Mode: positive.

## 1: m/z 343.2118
strong (>30%): 107.0856 [C8H11+] 139.0754 [C8H11O2+] 149.0962 [C10H13O+] 159.1170 [C12H15+] 165.0912 [C10H13O2+] 179.1068 [C11H15O2+] 187.1118 [C13H15O+] 195.1381 [C12H19O2+] 205.1225 217.1589 [C15H21O+] 221.1538 [C14H21O2+] 233.1174 245.1538 [C16H21O2+] 251.1279 261.1851 [C17H25O2+] 263.1643 [C16H23O3+] 289.1800 [C18H25O3+] 307.1906 [C18H27O4+]
Assignment: Ion formula C18H31O6+; adduct and structure open. Retention time: 5.5 min.

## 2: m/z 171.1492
strong (>30%): 89.0710 [C3H9N2O+] 171.1493 [precursor]
medium (5-30%): 83.0857 [C6H11+]
weak (<5%): 100.1121 [C6H14N+]
Assignment: Likely formula C9H18N2O ([M+H]+, ion C9H19N2O+). Retention time: 5.6 min.
Possible structures for C9H18N2O [M+H]+ (probability): 2-amino-N-cyclohexylpropanamide, CC(N)C(=O)NC1CCCCC1: 0.08; 2-(methylamino)-N-(1-methylcyclopentyl)acetamide, CNCC(=O)NC1(C)CCCC1: 0.04; 1-Cyclohexyl-3-ethylurea, CCNC(=O)NC1CCCCC1: 0.04; other: 0.84

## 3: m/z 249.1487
strong (>30%): 107.0856 [C8H11+] 203.1434 [C14H19O+] 231.1378 [C15H19O2+] 249.1474 [precursor]
medium (5-30%): 105.0701 [C8H9+] 119.0856 [C9H11+] 122.1091 135.0804 [C9H11O+] 145.1014 [C11H13+] 147.0805 [C10H11O+] 149.0962 [C10H13O+] 161.0963 [C11H13O+] 165.0912 [C10H13O2+] 175.0754 [C11H11O2+] 189.1265 191.1068 [C12H15O2+] 193.0858 [C11H13O3+] 203.1071 [C13H15O2+]
Assignment: Ion formula C15H21O3+; adduct and structure open. Retention time: 5.5 min.

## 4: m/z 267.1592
strong (>30%): 135.0805 [C9H11O+] 151.0755 [C9H11O2+] 178.1227
medium (5-30%): 99.0440 [C5H7O2+] 105.0700 [C8H9+] 107.0856 [C8H11+] 117.1023 119.0492 [C8H7O+] 123.0805 [C8H11O+] 133.0649 [C9H9O+] 149.0962 [C10H13O+] 189.1273 [C13H17O+] 191.1068 [C12H15O2+] 203.1432 [C14H19O+] 209.1172 [C12H17O3+] 231.1381 [C15H19O2+] 249.1507 267.1595 [precursor]
Assignment: Ion formula C15H23O4+; adduct and structure open. Retention time: 5.5 min.

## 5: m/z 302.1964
strong (>30%): 181.1224 [C11H17O2+] 203.1433 [C14H19O+] 221.1538 [C14H21O2+] 231.1382 [C15H19O2+] 249.1487 [C15H21O3+] 267.1593 [C15H23O4+]
medium (5-30%): 121.1013 [C9H13+] 146.0813 147.0805 [C10H11O+] 149.0961 [C10H13O+] 163.1118 [C11H15O+] 165.0911 [C10H13O2+] 183.1018 [C10H15O3+] 193.0860 209.1173 [C12H17O3+] 211.0967 227.1280 [C12H19O4+] 270.1320
Assignment: Likely formula C15H24O5 ([M+NH4]+, ion C15H28NO5+). Retention time: 5.6 min.

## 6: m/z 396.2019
strong (>30%): 315.1229 [C18H19O5+] 315.1596 [C19H23O4+] 333.1332 [C18H21O6+] 343.1545 [C20H23O5+] 361.1274 361.1655 [C20H25O6+] 379.1376 379.1761 [C20H27O7+]
medium (5-30%): 255.1387 [C17H19O2+] 269.1537 [C18H21O2+] 287.1281 [C17H19O4+] 287.1645 [C18H23O3+] 297.1488 [C19H21O3+] 301.1439 [C18H21O4+] 325.1440 [C20H21O4+] 333.1705 [C19H25O5+] 343.1175 396.2060 [precursor]
Assignment: Likely formula C20H26O7 ([M+NH4]+, ion C20H30NO7+). Retention time: 5.5 min.

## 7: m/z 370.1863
strong (>30%): 289.1445 [C17H21O4+] 307.1553 317.1394 [C18H21O5+] 335.1502 [C18H23O6+] 353.1607 [C18H25O7+]
medium (5-30%): 229.1225 [C15H17O2+] 243.1380 [C16H19O2+] 245.1544 [C16H21O2+] 271.1338 [C17H19O3+] 275.1290 [C16H19O4+] 289.1807 299.1294 307.1192 317.1762 335.1130 335.1869 353.1230 370.1905 [precursor]
Assignment: Likely formula C18H24O7 ([M+NH4]+, ion C18H28NO7+). Retention time: 5.5 min.

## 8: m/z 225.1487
strong (>30%): 89.0598 109.1013 [C8H13+] 207.1382 [C13H19O2+]
medium (5-30%): 90.0631 99.0442 [C5H7O2+] 107.0856 [C8H11+] 121.1013 [C9H13+] 133.0860 134.0894 137.0962 [C9H13O+] 147.1170 [C11H15+] 149.0963 [C10H13O+] 151.0973 152.1000 165.1275 [C11H17O+] 189.1275 [C13H17O+] 208.1628 225.1484 [precursor]
Assignment: Ion formula C13H21O3+; adduct and structure open. Retention time: 5.4 min.

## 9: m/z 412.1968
strong (>30%): 313.1438 [C19H21O4+] 331.1545 [C19H23O5+] 349.1655 [C19H25O6+] 359.1494 [C20H23O6+] 377.1603 [C20H25O7+] 395.1708 [C20H27O8+]
medium (5-30%): 271.1333 [C17H19O3+] 285.1493 [C18H21O3+] 303.1594 [C18H23O4+] 317.1394 [C18H21O5+] 331.1169 [C18H19O6+] 335.1494 [C18H23O6+] 341.1387 [C20H21O5+] 349.1276 [C18H21O7+] 359.1871 377.1211 395.1320 412.2015 [precursor]
Assignment: Likely formula C20H26O8 ([M+NH4]+, ion C20H30NO8+). Retention time: 5.5 min.

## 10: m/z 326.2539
strong (>30%): 117.0911 [C6H13O2+] 175.1331 [C9H19O3+] 309.2274 [C15H33O6+]
medium (5-30%): 115.0754 [C6H11O2+] 193.1436 [C9H21O4+] 233.1748 [C12H25O4+] 291.1233 309.1336
weak (<5%): 99.0806 [C6H11O+] 101.0963 107.0856 245.1172 251.1859 263.1282 273.1133 291.1596 309.1697
Assignment: Likely formula C15H32O6 ([M+NH4]+, ion C15H36NO6+). Retention time: 5.5 min.

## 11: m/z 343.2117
strong (>30%): 107.0855 [C8H11+] 139.0754 [C8H11O2+] 149.0962 [C10H13O+] 159.1169 [C12H15+] 179.1067 [C11H15O2+] 195.1379 [C12H19O2+] 205.1224 217.1589 [C15H21O+] 221.1538 [C14H21O2+] 233.1176 235.1693 [C15H23O2+] 245.1537 [C16H21O2+] 251.1280 263.1642 [C16H23O3+] 271.1696 [C18H23O2+] 289.1800 [C18H25O3+] 307.1904 [C18H27O4+] 325.2013 [C18H29O5+]
Assignment: Ion formula C18H31O6+; adduct and structure open. Retention time: 5.4 min.

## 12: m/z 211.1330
strong (>30%): 105.0336 [C7H5O+] 149.0598 [C9H9O2+]
medium (5-30%): 95.0492 [C6H7O+] 99.0441 [C5H7O2+] 109.0649 [C7H9O+] 133.1013 [C10H13+] 135.0805 [C9H11O+] 169.1224 [C10H17O2+]
weak (<5%): 93.0699 107.0855 151.1118 [C10H15O+] 153.0911 [C9H13O2+] 193.1226 211.1320 [precursor]
Assignment: Ion formula C12H19O3+; adduct and structure open. Retention time: 5.7 min.

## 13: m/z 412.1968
strong (>30%): 313.1434 [C19H21O4+] 331.1543 [C19H23O5+] 349.1650 [C19H25O6+] 359.1490 [C20H23O6+] 377.1599 [C20H25O7+] 395.1720
medium (5-30%): 151.0755 [C9H11O2+] 243.1381 [C16H19O2+] 257.1548 [C17H21O2+] 285.1488 [C18H21O3+] 303.1593 [C18H23O4+] 313.1799 317.1384 [C18H21O5+] 335.1496 [C18H23O6+] 341.1386 [C20H21O5+] 359.1870 377.1209 412.1989 [precursor]
Assignment: Likely formula C20H26O8 ([M+NH4]+, ion C20H30NO8+). Retention time: 5.7 min.

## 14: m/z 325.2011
strong (>30%): 107.0856 [C8H11+] 115.0754 [C6H11O2+] 116.0788 149.0962 [C10H13O+] 159.1170 [C12H15+] 179.1069 [C11H15O2+] 205.1226 [C13H17O2+] 217.1590 [C15H21O+] 245.1541 [C16H21O2+] 261.1852 [C17H25O2+] 289.1803 [C18H25O3+]
medium (5-30%): 121.1013 [C9H13+] 135.0805 [C9H11O+] 187.1123 235.1694 [C15H23O2+] 243.1747 [C17H23O+] 263.1643 [C16H23O3+] 271.1697 [C18H23O2+]
Assignment: Ion formula C18H29O5+; adduct and structure open. Retention time: 5.6 min.

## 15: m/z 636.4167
strong (>30%): 89.0598 [C4H9O2+] 133.0860 [C6H13O3+]
medium (5-30%): 81.0701 [C6H9+] 87.0442 [C4H7O2+] 99.0805 [C6H11O+] 131.0703 [C6H11O3+] 143.1068 [C8H15O2+] 177.1122 [C8H17O4+] 187.1329 [C10H19O3+] 231.1593 [C12H23O4+] 619.3902 [C28H59O14+]
weak (<5%): 107.0704 113.0961 151.0966 195.1227 [C8H19O5+] 221.1388 239.1492 [C10H23O6+] 275.1857
Assignment: Likely formula C28H58O14 ([M+NH4]+, ion C28H62NO14+). Retention time: 5.6 min.

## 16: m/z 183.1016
strong (>30%): 93.0699 [C7H9+] 95.0492 [C6H7O+] 97.0648 [C6H9O+] 121.0648 [C8H9O+]
medium (5-30%): 89.0598 [C4H9O2+] 91.0543 [C7H7+] 95.0856 [C7H11+] 98.9842 103.0542 [C8H7+] 109.1013 [C8H13+] 119.0856 [C9H11+] 123.0805 [C8H11O+] 127.0155 137.0962 [C9H13O+] 138.1278 165.0911 [C10H13O2+] 183.1021 [precursor]
weak (<5%): 81.0701 [C6H9+]
Assignment: Ion formula C10H15O3+; adduct and structure open. Retention time: 5.6 min.

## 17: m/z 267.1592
strong (>30%): 209.1174 [C12H17O3+] 231.1382 [C15H19O2+] 249.1486 [C15H21O3+] 267.1594 [precursor]
medium (5-30%): 99.0441 [C5H7O2+] 101.0598 [C5H9O2+] 107.0856 [C8H11+] 119.0857 [C9H11+] 121.1013 [C9H13+] 123.0806 [C8H11O+] 125.0598 [C7H9O2+] 135.0806 [C9H11O+] 149.0963 [C10H13O+] 167.1069 [C10H15O2+] 189.1276 [C13H17O+] 191.1067 [C12H15O2+] 203.1434 [C14H19O+] 207.0997
Assignment: Ion formula C15H23O4+; adduct and structure open. Retention time: 5.4 min.

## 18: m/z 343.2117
strong (>30%): 107.0856 [C8H11+] 139.0754 [C8H11O2+] 149.0962 [C10H13O+] 179.1067 [C11H15O2+] 195.1381 [C12H19O2+] 203.1432 205.1224 217.1590 [C15H21O+] 221.1538 [C14H21O2+] 225.1123 [C12H17O4+] 245.1538 [C16H21O2+] 249.1487 [C15H21O3+] 251.1279 261.1851 [C17H25O2+] 263.1642 [C16H23O3+] 267.1594 [C15H23O4+] 289.1799 [C18H25O3+] 307.1904 [C18H27O4+]
Assignment: Likely formula C18H30O6 ([M+H]+, ion C18H31O6+). Retention time: 5.6 min.

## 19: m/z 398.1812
strong (>30%): 299.1292 299.1654 317.1396 [C18H21O5+] 317.1761 335.1504 345.1341 [C19H21O6+] 345.1712 363.1452 [C19H23O7+] 363.1822 381.1555 [C19H25O8+] 381.1938
medium (5-30%): 243.1384 [C16H19O2+] 271.1339 [C17H19O3+] 275.1287 [C16H19O4+] 289.1447 [C17H21O4+] 303.1240 [C17H19O5+] 327.1606 398.1770 [precursor]
Assignment: Likely formula C19H24O8 ([M+NH4]+, ion C19H28NO8+). Retention time: 5.7 min.

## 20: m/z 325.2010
strong (>30%): 107.0855 [C8H11+] 115.0755 [C6H11O2+] 116.0788 121.1014 [C9H13+] 135.0804 [C9H11O+] 149.0963 [C10H13O+] 159.1170 [C12H15+] 179.1068 [C11H15O2+] 205.1225 [C13H17O2+] 217.1591 [C15H21O+] 233.1172 235.1699 [C15H23O2+] 245.1539 [C16H21O2+] 261.1852 [C17H25O2+] 263.1646 [C16H23O3+] 289.1803 [C18H25O3+]
medium (5-30%): 271.1698 [C18H23O2+] 307.1541
Assignment: Ion formula C18H29O5+; adduct and structure open. Retention time: 5.7 min.

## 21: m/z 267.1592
strong (>30%): 121.1013 [C9H13+] 165.0912 [C10H13O2+] 203.1433 [C14H19O+] 221.1538 [C14H21O2+] 231.1383 [C15H19O2+] 249.1489 [C15H21O3+]
medium (5-30%): 93.0700 [C7H9+] 107.0856 [C8H11+] 109.0650 [C7H9O+] 119.0856 [C9H11+] 123.0805 [C8H11O+] 133.1014 [C10H13+] 135.0805 [C9H11O+] 147.0805 [C10H11O+] 149.0961 [C10H13O+] 161.0963 [C11H13O+] 175.1483 [C13H19+] 267.1578 [precursor]
Assignment: Ion formula C15H23O4+; adduct and structure open. Class: Prenol lipids. Retention time: 5.8 min.

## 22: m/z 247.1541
strong (>30%): 113.0598 [C6H9O2+] 131.0704 [C6H11O3+]
medium (5-30%): 85.0286 [C4H5O2+] 91.0390 [C3H7O3+] 115.0754 [C6H11O2+] 124.0870 171.1018 [C9H15O3+] 189.1126 [C9H17O4+] 229.0984
weak (<5%): 81.0701 133.1012 [C10H13+] 151.1117 179.1072 [C11H15O2+] 229.1252
Assignment: Likely formula C12H22O5 ([M+H]+, ion C12H23O5+). Retention time: 5.7 min.

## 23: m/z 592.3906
strong (>30%): 89.0598 [C4H9O2+] 133.0860 [C6H13O3+]
medium (5-30%): 81.0701 [C6H9+] 87.0442 [C4H7O2+] 99.0806 [C6H11O+] 131.0704 [C6H11O3+] 143.1069 [C8H15O2+] 151.0966 [C6H15O4+] 177.1124 [C8H17O4+] 187.1330 [C10H19O3+] 195.1230 [C8H19O5+] 231.1592 [C12H23O4+] 575.3640 [C26H55O13+]
weak (<5%): 107.0704 113.0963 239.1492 [C10H23O6+] 275.1859 337.2223
Assignment: Likely formula C26H54O13 ([M+NH4]+, ion C26H58NO13+). Retention time: 5.5 min.

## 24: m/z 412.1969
strong (>30%): 313.1437 [C19H21O4+] 331.1545 [C19H23O5+] 349.1651 [C19H25O6+] 359.1493 [C20H23O6+] 377.1601 [C20H25O7+] 395.1709 [C20H27O8+]
medium (5-30%): 243.1388 [C16H19O2+] 267.1382 [C18H19O2+] 271.1335 [C17H19O3+] 285.1488 [C18H21O3+] 289.1434 [C17H21O4+] 303.1594 [C18H23O4+] 317.1388 [C18H21O5+] 331.1172 [C18H19O6+] 341.1385 [C20H21O5+] 349.1277 [C18H21O7+] 377.1212 395.1319
Assignment: Likely formula C20H26O8 ([M+NH4]+, ion C20H30NO8+). Retention time: 5.4 min.

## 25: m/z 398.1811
strong (>30%): 299.1284 [C18H19O4+] 317.1384 [C18H21O5+] 335.1493 [C18H23O6+] 345.1330 [C19H21O6+] 345.1705 363.1437 [C19H23O7+] 363.1818 381.1545 [C19H25O8+]
medium (5-30%): 229.1229 [C15H17O2+] 243.1379 [C16H19O2+] 257.1175 [C16H17O3+] 271.1331 [C17H19O3+] 289.1440 [C17H21O4+] 299.1644 303.1233 [C17H19O5+] 317.1754 327.1598 381.1927
Assignment: Likely formula C19H24O8 ([M+NH4]+, ion C19H28NO8+). Retention time: 5.5 min.

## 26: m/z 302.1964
strong (>30%): 209.1173 [C12H17O3+] 249.1487 [C15H21O3+] 267.1592 [C15H23O4+]
medium (5-30%): 99.0441 [C5H7O2+] 119.0856 [C9H11+] 123.0805 [C8H11O+] 146.0813 147.0804 [C10H11O+] 163.1118 [C11H15O+] 165.0910 [C10H13O2+] 167.1067 [C10H15O2+] 181.1224 [C11H17O2+] 189.1275 [C13H17O+] 191.1067 [C12H15O2+] 193.0861 203.1433 [C14H19O+] 227.1279 [C12H19O4+] 231.1380 [C15H19O2+]
Assignment: Ion formula C15H28NO5+; adduct and structure open. Retention time: 5.4 min.

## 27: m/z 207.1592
strong (>30%): 89.0598 [C4H9O2+]
medium (5-30%): 83.0857 [C6H11+] 101.0962 [C6H13O+] 133.0860 [C6H13O3+] 151.0966 [C6H15O4+]
weak (<5%): 107.0704 145.1224
Assignment: Ion formula C10H23O4+; adduct and structure open. Class: Organooxygen compounds. Retention time: 5.4 min.

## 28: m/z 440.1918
strong (>30%): 313.1438 [C19H21O4+] 341.1385 [C20H21O5+] 341.1757 359.1495 [C20H23O6+] 377.1602 [C20H25O7+] 387.1437 [C21H23O7+] 387.1825 405.1546 [C21H25O8+] 405.1944 423.1637
medium (5-30%): 317.1389 [C18H21O5+] 327.1231 [C19H19O5+] 331.1544 [C19H23O5+] 345.1343 [C19H21O6+] 359.1871 363.1426 369.1305 369.1722
Assignment: Likely formula C21H26O9 ([M+NH4]+, ion C21H30NO9+). Retention time: 5.4 min.

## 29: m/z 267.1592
strong (>30%): 121.1013 [C9H13+] 203.1432 [C14H19O+] 221.1537 [C14H21O2+] 231.1381 [C15H19O2+] 249.1486 [C15H21O3+]
medium (5-30%): 93.0700 [C7H9+] 107.0856 [C8H11+] 109.1012 [C8H13+] 113.0598 [C6H9O2+] 119.0855 [C9H11+] 133.1014 [C10H13+] 135.0807 [C9H11O+] 145.1012 [C11H13+] 149.0962 [C10H13O+] 161.0963 [C11H13O+] 165.0911 [C10H13O2+] 175.1483 [C13H19+] 267.1592 [precursor]
Assignment: Ion formula C15H23O4+; adduct and structure open. Class: Prenol lipids. Retention time: 5.7 min.

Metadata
Source given for the study: environmental samples
Instrument: Q Exactive
Study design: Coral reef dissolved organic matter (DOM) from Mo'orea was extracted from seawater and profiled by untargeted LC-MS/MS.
Method: Q Exactive LC-MS/MS, PPL extract
Material: seawater DOM (PPL extract)
Setting: coral reef, Mo'orea
Project: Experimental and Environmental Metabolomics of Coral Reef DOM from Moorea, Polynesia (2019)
